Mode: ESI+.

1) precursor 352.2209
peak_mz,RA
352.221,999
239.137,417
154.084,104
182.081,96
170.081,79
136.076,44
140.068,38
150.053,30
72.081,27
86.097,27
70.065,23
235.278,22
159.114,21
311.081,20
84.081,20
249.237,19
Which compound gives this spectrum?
C16H31N3NaO4+; most likely C16H31N3O4 as [M+Na]+. No structure assigned. Retention 153 s.
Ranked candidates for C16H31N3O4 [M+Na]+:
0.05 Val-Val-Leu, CC(C)CC(NC(=O)C(NC(=O)C(N)C(C)C)C(C)C)C(=O)O
0.05 Val-Val-Ile, CCC(C)C(NC(=O)C(NC(=O)C(N)C(C)C)C(C)C)C(=O)O
0.90 none of these

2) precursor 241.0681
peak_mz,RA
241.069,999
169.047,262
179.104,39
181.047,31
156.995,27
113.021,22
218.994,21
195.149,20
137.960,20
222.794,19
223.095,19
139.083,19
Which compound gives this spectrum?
C9H14NaO6+; most likely C9H14O6 as [M+Na]+. No structure assigned. Retention 153 s.

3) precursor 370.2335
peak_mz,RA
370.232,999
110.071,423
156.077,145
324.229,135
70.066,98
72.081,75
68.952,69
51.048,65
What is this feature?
Tentative composition C18H32N3O5+. Retention 154 s.

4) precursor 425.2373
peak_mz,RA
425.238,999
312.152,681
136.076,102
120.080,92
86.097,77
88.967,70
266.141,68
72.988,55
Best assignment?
C18H34N4NaO6+; most likely C18H34N4O6 as [M+Na]+. No structure assigned. Likely class: Polypeptides. Another ion of the same compound would help confirm this. Retention 154 s.

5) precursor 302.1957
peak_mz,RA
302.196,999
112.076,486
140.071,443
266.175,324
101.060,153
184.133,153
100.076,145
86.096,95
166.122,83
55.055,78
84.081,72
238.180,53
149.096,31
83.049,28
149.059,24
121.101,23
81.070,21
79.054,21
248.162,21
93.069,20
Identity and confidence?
C15H28NO5+; most likely C15H27NO5 as [M+H]+. No structure assigned. Retention 157 s.

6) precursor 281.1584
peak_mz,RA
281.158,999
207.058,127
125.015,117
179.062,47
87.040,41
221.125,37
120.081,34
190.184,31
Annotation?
Unknown. Retention 158 s.

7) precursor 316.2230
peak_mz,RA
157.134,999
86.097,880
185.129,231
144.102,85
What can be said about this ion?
C15H30N3O4+; most likely C15H29N3O4 as [M+H]+. No structure assigned. Retention 159 s.
Ranked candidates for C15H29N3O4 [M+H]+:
0.08 Ala-Ile-Ile, CCC(C)C(NC(=O)C(NC(=O)C(C)N)C(C)CC)C(=O)O
0.06 Ala-Ile-Leu, CCC(C)C(NC(=O)C(C)N)C(=O)NC(CC(C)C)C(=O)O
0.05 Ala-Leu-Ile, CCC(C)C(NC(=O)C(CC(C)C)NC(=O)C(C)N)C(=O)O
0.03 Ala-Leu-Leu, CC(C)CC(NC(=O)C(CC(C)C)NC(=O)C(C)N)C(=O)O
0.78 none of these

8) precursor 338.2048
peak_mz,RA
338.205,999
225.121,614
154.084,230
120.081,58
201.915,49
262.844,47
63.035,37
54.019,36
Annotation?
The ion is C15H29N3NaO4+. Retention 159 s.

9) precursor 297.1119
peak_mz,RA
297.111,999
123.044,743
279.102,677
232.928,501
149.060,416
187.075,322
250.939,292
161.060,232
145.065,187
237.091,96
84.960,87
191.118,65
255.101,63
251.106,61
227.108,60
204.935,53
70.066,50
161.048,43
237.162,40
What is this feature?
The ion is C18H17O4+. Retention 161 s.

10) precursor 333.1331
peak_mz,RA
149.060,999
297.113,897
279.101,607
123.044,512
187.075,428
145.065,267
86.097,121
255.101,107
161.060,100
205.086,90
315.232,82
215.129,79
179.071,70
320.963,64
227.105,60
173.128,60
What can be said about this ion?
Level 4: C18H20O6 | [M+H]+. Retention 161 s.

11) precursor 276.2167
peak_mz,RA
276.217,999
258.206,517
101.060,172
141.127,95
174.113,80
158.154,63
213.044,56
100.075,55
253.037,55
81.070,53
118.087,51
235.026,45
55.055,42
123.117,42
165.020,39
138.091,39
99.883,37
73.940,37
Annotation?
C14H30NO4+; most likely C14H29NO4 as [M+H]+. No structure assigned. Retention 163 s.

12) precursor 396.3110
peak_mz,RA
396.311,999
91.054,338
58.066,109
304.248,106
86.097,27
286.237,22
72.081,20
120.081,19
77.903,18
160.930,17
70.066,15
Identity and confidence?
Tentative composition C23H42NO4+. Retention 164 s.

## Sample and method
Species: Rattus norvegicus
MS platform: Q Exactive
Preparation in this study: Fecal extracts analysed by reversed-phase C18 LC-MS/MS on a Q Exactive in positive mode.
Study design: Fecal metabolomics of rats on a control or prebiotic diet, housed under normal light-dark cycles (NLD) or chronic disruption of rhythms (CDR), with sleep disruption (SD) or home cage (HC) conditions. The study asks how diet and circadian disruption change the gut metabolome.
Material: feces
Setting: chronic disruption of rhythms
Treatment: prebiotic diet
Project: ONR Primary - Rat - fecal
